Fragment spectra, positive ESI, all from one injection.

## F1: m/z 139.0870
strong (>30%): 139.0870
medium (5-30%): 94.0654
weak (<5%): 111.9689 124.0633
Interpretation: The ion is C7H11N2O+. Estimated probability 0.93. It comes off at 1.5 min.
Peak formulas, by exact mass: m/z 139.0870 C7H11N2O+ (precursor) | m/z 124.0633 C6H8N2O+• | m/z 94.0654 C6H8N+ (loss of CH3NO)
Candidates for C7H10N2O [M+H]+, with the chance of each: 2,4-Diaminoanisole, COc1ccc(N)cc1N (20%) | none of these (80%)

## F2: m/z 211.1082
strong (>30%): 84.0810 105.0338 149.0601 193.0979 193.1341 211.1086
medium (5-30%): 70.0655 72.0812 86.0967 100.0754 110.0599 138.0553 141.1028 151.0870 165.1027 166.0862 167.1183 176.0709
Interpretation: The ion is C10H15N2O3+. Estimated probability 0.99. It comes off at 1.5 min.
Peak formulas, by exact mass: m/z 211.1086 C10H15N2O3+ (precursor) | m/z 193.0979 C10H13N2O2+ (loss of H2O) | m/z 176.0709 C10H10NO2+ (loss of H2O + NH3) | m/z 167.1183 C9H15N2O+ (loss of CO2) | m/z 166.0862 C9H12NO2+ (loss of CH3NO) | m/z 165.1027 C9H13N2O+ (loss of CH2O2) | m/z 151.0870 C8H11N2O+ (loss of C2H4O2) | m/z 149.0601 C9H9O2+ (loss of CH6N2O) | m/z 141.1028 C7H13N2O+ (loss of C3H2O2) | m/z 138.0553 C7H8NO2+ (loss of C3H7NO) | m/z 110.0599 C6H8NO+ | m/z 105.0338 C7H5O+ | m/z 100.0754 C5H10NO+ | m/z 86.0967 C5H12N+ | m/z 84.0810 C5H10N+ | m/z 72.0812 C4H10N+ | m/z 70.0655 C4H8N+

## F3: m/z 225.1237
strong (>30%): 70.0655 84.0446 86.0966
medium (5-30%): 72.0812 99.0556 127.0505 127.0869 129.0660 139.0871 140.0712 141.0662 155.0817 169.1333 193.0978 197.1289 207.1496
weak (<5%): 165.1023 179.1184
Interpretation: The ion is C11H17N2O3+. Estimated probability 0.99. It comes off at 1.5 min.
Peak formulas, by exact mass: m/z 197.1289 C10H17N2O2+ (loss of CO) | m/z 193.0978 C10H13N2O2+ (loss of CH4O) | m/z 179.1184 C10H15N2O+ (loss of CH2O2) | m/z 169.1333 C9H17N2O+ (loss of C2O2) | m/z 165.1023 C9H13N2O+ (loss of C2H4O2) | m/z 155.0817 C7H11N2O2+ (loss of C4H6O) | m/z 141.0662 C6H9N2O2+ (loss of C5H8O) | m/z 140.0712 C7H10NO2+ (loss of C4H7NO) | m/z 139.0871 C7H11N2O+ (loss of C4H6O2) | m/z 129.0660 C5H9N2O2+ (loss of C6H8O) | m/z 127.0869 C6H11N2O+ (loss of C5H6O2) | m/z 127.0505 C5H7N2O2+ (loss of C6H10O) | m/z 99.0556 C4H7N2O+ | m/z 86.0966 C5H12N+ | m/z 84.0446 C4H6NO+ | m/z 72.0812 C4H10N+ | m/z 70.0655 C4H8N+

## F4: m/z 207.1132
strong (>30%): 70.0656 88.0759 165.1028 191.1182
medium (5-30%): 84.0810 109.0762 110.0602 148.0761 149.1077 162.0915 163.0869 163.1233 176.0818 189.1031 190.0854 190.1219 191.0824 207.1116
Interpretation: C11H15N2O2+; most likely C11H14N2O2 as [M+H]+. No structure assigned. Estimated probability 0.83. It comes off at 1.5 min.
Peak formulas, by exact mass: m/z 207.1116 C11H15N2O2+ (precursor) | m/z 191.0824 C10H11N2O2+ (loss of CH4) | m/z 189.1031 C11H13N2O+ (loss of H2O) | m/z 165.1028 C9H13N2O+ (loss of C2H2O) | m/z 163.1233 C10H15N2+ (loss of CO2) | m/z 163.0869 C9H11N2O+ (loss of C2H4O) | m/z 162.0915 C10H12NO+ (loss of CH3NO) | m/z 149.1077 C9H13N2+ (loss of C2H2O2) | m/z 148.0761 C9H10NO+ (loss of C2H5NO) | m/z 110.0602 C6H8NO+ (loss of C5H7NO) | m/z 109.0762 C6H9N2+ (loss of C5H6O2) | m/z 88.0759 C4H10NO+ | m/z 84.0810 C5H10N+ | m/z 70.0656 C4H8N+

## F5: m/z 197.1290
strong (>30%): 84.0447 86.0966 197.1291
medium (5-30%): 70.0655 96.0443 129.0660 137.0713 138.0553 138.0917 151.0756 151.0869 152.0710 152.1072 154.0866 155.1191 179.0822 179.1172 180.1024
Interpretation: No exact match. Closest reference: a known compound, C=CC=CC(=O)NCCCCCN ([M+H]+ 183.1492), shifted by +13.9793 (+O -H2). That gives C10H16N2O2 ([M+H]+). The link is tentative. May be an in-source fragment of F3. It comes off at 1.5 min.
Peak formulas, by exact mass: m/z 197.1291 C10H17N2O2+ (precursor) | m/z 180.1024 C10H14NO2+ (loss of NH3) | m/z 155.1191 C8H15N2O+ (loss of C2H2O) | m/z 152.1072 C9H14NO+ (loss of CH3NO) | m/z 152.0710 C8H10NO2+ (loss of C2H7N) | m/z 151.0869 C8H11N2O+ (loss of C2H6O) | m/z 138.0917 C8H12NO+ (loss of C2H5NO) | m/z 138.0553 C7H8NO2+ (loss of C3H9N) | m/z 137.0713 C7H9N2O+ (loss of C3H8O) | m/z 96.0443 C5H6NO+ | m/z 86.0966 C5H12N+ | m/z 84.0447 C4H6NO+

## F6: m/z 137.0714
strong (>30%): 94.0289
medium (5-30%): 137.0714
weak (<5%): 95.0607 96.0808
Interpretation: The ion is C7H9N2O+. Estimated probability 0.98. It comes off at 1.5 min.
Peak formulas, by exact mass: m/z 137.0714 C7H9N2O+ (precursor) | m/z 94.0289 C5H4NO+ (loss of C2H5N)

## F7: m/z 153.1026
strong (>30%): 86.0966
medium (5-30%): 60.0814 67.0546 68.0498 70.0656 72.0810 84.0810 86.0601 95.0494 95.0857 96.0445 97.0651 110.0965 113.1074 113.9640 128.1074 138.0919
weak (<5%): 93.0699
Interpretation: The ion is C8H13N2O+. Estimated probability 0.98. It comes off at 1.5 min.
Peak formulas, by exact mass: m/z 110.0965 C7H12N+ (loss of HNCO) | m/z 97.0651 C6H9O+ (loss of C2H4N2) | m/z 96.0445 C5H6NO+ (loss of C3H7N) | m/z 95.0857 C7H11+ (loss of CH2N2O) | m/z 95.0494 C6H7O+ (loss of C2H6N2) | m/z 93.0699 C7H9+ (loss of CH4N2O) | m/z 86.0966 C5H12N+ (loss of C3HNO) | m/z 86.0601 C4H8NO+ (loss of C4H5N) | m/z 84.0810 C5H10N+ (loss of C3H3NO) | m/z 72.0810 C4H10N+ (loss of C4H3NO) | m/z 70.0656 C4H8N+ (loss of C4H5NO) | m/z 68.0498 C4H6N+ (loss of C4H7NO) | m/z 67.0546 C5H7+ (loss of C3H6N2O) | m/z 60.0814 C3H10N+ (loss of C5H3NO)

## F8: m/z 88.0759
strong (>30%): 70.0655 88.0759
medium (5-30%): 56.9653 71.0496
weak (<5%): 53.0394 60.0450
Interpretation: The ion is C4H10NO+. Estimated probability 0.92. It comes off at 1.5 min.
Peak formulas, by exact mass: m/z 88.0759 C4H10NO+ (precursor) | m/z 71.0496 C4H7O+ (loss of NH3) | m/z 70.0655 C4H8N+ (loss of H2O) | m/z 53.0394 C4H5+ (loss of H2O + NH3)

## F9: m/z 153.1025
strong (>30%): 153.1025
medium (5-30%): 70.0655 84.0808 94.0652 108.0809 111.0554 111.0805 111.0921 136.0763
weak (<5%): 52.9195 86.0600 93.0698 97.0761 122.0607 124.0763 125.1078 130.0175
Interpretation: The ion is C8H13N2O+. Estimated probability 1.00. It comes off at 1.5 min.
Peak formulas, by exact mass: m/z 153.1025 C8H13N2O+ (precursor) | m/z 136.0763 C8H10NO+ (loss of NH3) | m/z 125.1078 C7H13N2+ (loss of CO) | m/z 124.0763 C7H10NO+ (loss of CH3N) | m/z 122.0607 C7H8NO+ (loss of CH5N) | m/z 111.0921 C6H11N2+ (loss of C2H2O) | m/z 111.0805 C7H11O+ (loss of CH2N2) | m/z 111.0554 C5H7N2O+ (loss of C3H6) | m/z 108.0809 C7H10N+ (loss of CH3NO) | m/z 97.0761 C5H9N2+ (loss of C3H4O) | m/z 94.0652 C6H8N+ (loss of C2H5NO) | m/z 93.0698 C7H9+ (loss of CH4N2O) | m/z 86.0600 C4H8NO+ (loss of C4H5N) | m/z 84.0808 C5H10N+ (loss of C3H3NO) | m/z 70.0655 C4H8N+ (loss of C4H5NO)

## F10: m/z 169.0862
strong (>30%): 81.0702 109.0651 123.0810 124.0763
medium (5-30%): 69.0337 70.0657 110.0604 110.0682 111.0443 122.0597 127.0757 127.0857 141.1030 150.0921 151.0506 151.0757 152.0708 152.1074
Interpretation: The ion is C9H13O3+. Possibly formed in the source. Estimated probability 1.00. It comes off at 1.5 min.
Peak formulas, by exact mass: m/z 151.0757 C9H11O2+ (loss of H2O) | m/z 127.0757 C7H11O2+ (loss of C2H2O) | m/z 123.0810 C8H11O+ (loss of CH2O2) | m/z 111.0443 C6H7O2+ (loss of C3H6O) | m/z 109.0651 C7H9O+ (loss of C2H4O2) | m/z 81.0702 C6H9+ (loss of C3H4O3) | m/z 69.0337 C4H5O+

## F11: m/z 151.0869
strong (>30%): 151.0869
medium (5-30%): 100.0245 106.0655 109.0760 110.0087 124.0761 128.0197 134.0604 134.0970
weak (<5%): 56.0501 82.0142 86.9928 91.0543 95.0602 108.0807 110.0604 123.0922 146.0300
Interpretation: The ion is C8H11N2O+. Estimated probability 0.96. It comes off at 1.6 min.
Peak formulas, by exact mass: m/z 151.0869 C8H11N2O+ (precursor) | m/z 134.0604 C8H8NO+ (loss of NH3) | m/z 124.0761 C7H10NO+ (loss of HCN) | m/z 123.0922 C7H11N2+ (loss of CO) | m/z 110.0604 C6H8NO+ (loss of C2H3N) | m/z 109.0760 C6H9N2+ (loss of C2H2O) | m/z 108.0807 C7H10N+ (loss of HNCO) | m/z 106.0655 C7H8N+ (loss of CH3NO) | m/z 95.0602 C5H7N2+ (loss of C3H4O) | m/z 91.0543 C7H7+ (loss of CH4N2O) | m/z 56.0501 C3H6N+ (loss of C5H5NO)

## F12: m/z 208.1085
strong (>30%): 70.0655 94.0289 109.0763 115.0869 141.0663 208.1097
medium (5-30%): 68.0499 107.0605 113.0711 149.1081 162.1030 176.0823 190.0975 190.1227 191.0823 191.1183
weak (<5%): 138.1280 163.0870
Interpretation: C10H14N3O2+; most likely C10H13N3O2 as [M+H]+. No structure assigned. Likely class: Carboxylic acids and derivatives. Estimated probability 0.88. It comes off at 1.6 min.
Peak formulas, by exact mass: m/z 208.1097 C10H14N3O2+ (precursor) | m/z 191.0823 C10H11N2O2+ (loss of NH3) | m/z 190.0975 C10H12N3O+ (loss of H2O) | m/z 176.0823 C9H10N3O+ (loss of CH4O) | m/z 163.0870 C9H11N2O+ (loss of CH3NO) | m/z 162.1030 C9H12N3+ (loss of CH2O2) | m/z 149.1081 C9H13N2+ (loss of CHNO2) | m/z 141.0663 C6H9N2O2+ (loss of C4H5N) | m/z 115.0869 C5H11N2O+ (loss of C5H3NO) | m/z 113.0711 C5H9N2O+ (loss of C5H5NO) | m/z 109.0763 C6H9N2+ (loss of C4H5NO2) | m/z 107.0605 C6H7N2+ | m/z 94.0289 C5H4NO+ | m/z 70.0655 C4H8N+ | m/z 68.0499 C4H6N+
Candidates for C10H13N3O2 [M+H]+, with the chance of each: N-(2-oxopiperidin-3-yl)-1H-pyrrole-2-carboxamide, O=C(NC1CCCNC1=O)c1ccc[nH]1 (35%) | 1-(1H-pyrrole-2-carbonyl)pyrrolidine-2-carboxamide, NC(=O)C1CCCN1C(=O)c1ccc[nH]1 (7%) | none of these (58%)

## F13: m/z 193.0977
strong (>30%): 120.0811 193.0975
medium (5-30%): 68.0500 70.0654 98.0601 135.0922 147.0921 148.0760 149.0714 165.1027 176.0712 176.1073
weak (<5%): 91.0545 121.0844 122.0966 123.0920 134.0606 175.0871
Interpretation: The ion is C10H13N2O2+. Estimated probability 0.98. It comes off at 1.6 min.
Peak formulas, by exact mass: m/z 193.0975 C10H13N2O2+ (precursor) | m/z 176.0712 C10H10NO2+ (loss of NH3) | m/z 175.0871 C10H11N2O+ (loss of H2O) | m/z 165.1027 C9H13N2O+ (loss of CO) | m/z 149.0714 C8H9N2O+ (loss of C2H4O) | m/z 148.0760 C9H10NO+ (loss of CH3NO) | m/z 147.0921 C9H11N2+ (loss of CH2O2) | m/z 135.0922 C8H11N2+ (loss of C2H2O2) | m/z 134.0606 C8H8NO+ (loss of C2H5NO) | m/z 123.0920 C7H11N2+ (loss of C3H2O2) | m/z 122.0966 C8H12N+ (loss of C2HNO2) | m/z 120.0811 C8H10N+ (loss of C2H3NO2) | m/z 98.0601 C5H8NO+ (loss of C5H5NO) | m/z 91.0545 C7H7+ | m/z 70.0654 C4H8N+ | m/z 68.0500 C4H6N+

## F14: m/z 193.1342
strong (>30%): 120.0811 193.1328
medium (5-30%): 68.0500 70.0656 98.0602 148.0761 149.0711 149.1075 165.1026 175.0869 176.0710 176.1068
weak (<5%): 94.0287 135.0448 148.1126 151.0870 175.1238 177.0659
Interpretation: The ion is C11H17N2O+. Estimated probability 0.91. It comes off at 1.6 min.
Peak formulas, by exact mass: m/z 193.1328 C11H17N2O+ (precursor) | m/z 176.1068 C11H14NO+ (loss of NH3) | m/z 165.1026 C9H13N2O+ (loss of C2H4) | m/z 151.0870 C8H11N2O+ (loss of C3H6) | m/z 149.1075 C9H13N2+ (loss of C2H4O) | m/z 149.0711 C8H9N2O+ (loss of C3H8) | m/z 148.0761 C9H10NO+ (loss of C2H7N) | m/z 120.0811 C8H10N+ (loss of C3H7NO) | m/z 98.0602 C5H8NO+ (loss of C6H9N) | m/z 94.0287 C5H4NO+ (loss of C6H13N) | m/z 70.0656 C4H8N+ | m/z 68.0500 C4H6N+

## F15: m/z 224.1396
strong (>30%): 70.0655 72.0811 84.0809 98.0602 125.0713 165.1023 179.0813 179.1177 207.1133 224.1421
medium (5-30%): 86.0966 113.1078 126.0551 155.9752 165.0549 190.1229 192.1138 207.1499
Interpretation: The ion is C11H18N3O2+. Estimated probability 0.97. It comes off at 1.6 min.
Peak formulas, by exact mass: m/z 224.1421 C11H18N3O2+ (precursor) | m/z 207.1133 C11H15N2O2+ (loss of NH3) | m/z 192.1138 C10H14N3O+ (loss of CH4O) | m/z 179.1177 C10H15N2O+ (loss of CH3NO) | m/z 179.0813 C9H11N2O2+ (loss of C2H7N) | m/z 165.1023 C9H13N2O+ (loss of C2H5NO) | m/z 126.0551 C6H8NO2+ (loss of C5H10N2) | m/z 125.0713 C6H9N2O+ (loss of C5H9NO) | m/z 113.1078 C6H13N2+ | m/z 98.0602 C5H8NO+ | m/z 86.0966 C5H12N+ | m/z 84.0809 C5H10N+ | m/z 72.0811 C4H10N+ | m/z 70.0655 C4H8N+

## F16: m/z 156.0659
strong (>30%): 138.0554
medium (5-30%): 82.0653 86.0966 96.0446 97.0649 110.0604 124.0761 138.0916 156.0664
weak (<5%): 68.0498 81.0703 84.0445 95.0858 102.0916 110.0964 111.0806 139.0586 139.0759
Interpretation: C7H10NO3+; most likely C7H9NO3 as [M+H]+. No structure assigned. Estimated probability 0.95. It comes off at 1.6 min.
Peak formulas, by exact mass: m/z 156.0664 C7H10NO3+ (precursor) | m/z 138.0554 C7H8NO2+ (loss of H2O) | m/z 110.0604 C6H8NO+ (loss of CH2O2) | m/z 97.0649 C6H9O+ (loss of CHNO2) | m/z 96.0446 C5H6NO+ (loss of C2H4O2) | m/z 82.0653 C5H8N+ (loss of C2H2O3) | m/z 68.0498 C4H6N+ (loss of C3H4O3)
Candidates for C7H9NO3 [M+H]+, with the chance of each: 3-(5-oxo-1,2-dihydropyrrol-4-yl)propanoic acid, O=C(O)CCC1=CCNC1=O (21%) | 3-(5-methyl-1,3-oxazol-4-yl)propanoic acid, Cc1ocnc1CCC(=O)O (5%) | none of these (74%)

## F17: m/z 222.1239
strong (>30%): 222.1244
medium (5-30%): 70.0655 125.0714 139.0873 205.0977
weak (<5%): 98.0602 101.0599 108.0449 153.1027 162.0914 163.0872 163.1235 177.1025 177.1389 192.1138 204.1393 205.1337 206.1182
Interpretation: The ion is C11H16N3O2+. Estimated probability 1.00. It comes off at 1.6 min.
Peak formulas, by exact mass: m/z 222.1244 C11H16N3O2+ (precursor) | m/z 205.0977 C11H13N2O2+ (loss of NH3) | m/z 192.1138 C10H14N3O+ (loss of CH2O) | m/z 177.1025 C10H13N2O+ (loss of CH3NO) | m/z 163.1235 C10H15N2+ (loss of CHNO2) | m/z 163.0872 C9H11N2O+ (loss of C2H5NO) | m/z 162.0914 C10H12NO+ (loss of CH4N2O) | m/z 153.1027 C8H13N2O+ (loss of C3H3NO) | m/z 139.0873 C7H11N2O+ (loss of C4H5NO) | m/z 125.0714 C6H9N2O+ (loss of C5H7NO) | m/z 108.0449 C6H6NO+ | m/z 101.0599 C5H9O2+ | m/z 98.0602 C5H8NO+ | m/z 70.0655 C4H8N+

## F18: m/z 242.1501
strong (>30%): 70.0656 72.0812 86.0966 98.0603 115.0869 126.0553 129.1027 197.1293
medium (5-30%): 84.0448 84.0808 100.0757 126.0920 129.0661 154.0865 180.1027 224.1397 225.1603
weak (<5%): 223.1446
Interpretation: Ion formula probably C11H20N3O3+. Estimated probability 0.90. It comes off at 1.6 min.
Peak formulas, by exact mass: m/z 224.1397 C11H18N3O2+ (loss of H2O) | m/z 197.1293 C10H17N2O2+ (loss of CH3NO) | m/z 180.1027 C10H14NO2+ (loss of CH6N2O) | m/z 154.0865 C8H12NO2+ (loss of C3H8N2O) | m/z 129.1027 C6H13N2O+ | m/z 129.0661 C5H9N2O2+ | m/z 126.0920 C7H12NO+ | m/z 126.0553 C6H8NO2+ | m/z 115.0869 C5H11N2O+ | m/z 100.0757 C5H10NO+ | m/z 98.0603 C5H8NO+ | m/z 86.0966 C5H12N+ | m/z 84.0808 C5H10N+ | m/z 84.0448 C4H6NO+ | m/z 72.0812 C4H10N+ | m/z 70.0656 C4H8N+

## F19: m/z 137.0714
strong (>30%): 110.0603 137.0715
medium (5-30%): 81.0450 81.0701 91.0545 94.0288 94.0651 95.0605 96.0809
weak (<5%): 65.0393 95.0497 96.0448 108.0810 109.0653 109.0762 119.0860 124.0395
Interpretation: The ion is C7H9N2O+. Estimated probability 0.98. It comes off at 1.7 min.
Peak formulas, by exact mass: m/z 137.0715 C7H9N2O+ (precursor) | m/z 110.0603 C6H8NO+ (loss of HCN) | m/z 109.0762 C6H9N2+ (loss of CO) | m/z 96.0448 C5H6NO+ (loss of C2H3N) | m/z 95.0605 C5H7N2+ (loss of C2H2O) | m/z 94.0651 C6H8N+ (loss of HNCO) | m/z 94.0288 C5H4NO+ (loss of C2H5N) | m/z 81.0701 C6H9+ (loss of CN2O) | m/z 81.0450 C4H5N2+ (loss of C3H4O)

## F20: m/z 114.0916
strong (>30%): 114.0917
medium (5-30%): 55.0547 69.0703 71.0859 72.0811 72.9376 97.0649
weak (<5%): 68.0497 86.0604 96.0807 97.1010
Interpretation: The ion is C6H12NO+. Estimated probability 1.00. It comes off at 1.7 min.
Peak formulas, by exact mass: m/z 114.0917 C6H12NO+ (precursor) | m/z 97.0649 C6H9O+ (loss of NH3) | m/z 96.0807 C6H10N+ (loss of H2O) | m/z 86.0604 C4H8NO+ (loss of C2H4) | m/z 72.0811 C4H10N+ (loss of C2H2O) | m/z 71.0859 C5H11+ (loss of HNCO) | m/z 69.0703 C5H9+ (loss of CH3NO) | m/z 68.0497 C4H6N+ (loss of C2H6O) | m/z 55.0547 C4H7+ (loss of C2H5NO)

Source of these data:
Source: Homo sapiens
Instrument: Q Exactive
Method: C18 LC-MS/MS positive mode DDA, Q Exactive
Treatment: hydrogen peroxide bleaching
Material: tooth crown (enamel and dentin)
Study: phase 3 300 human teeth samples
Repository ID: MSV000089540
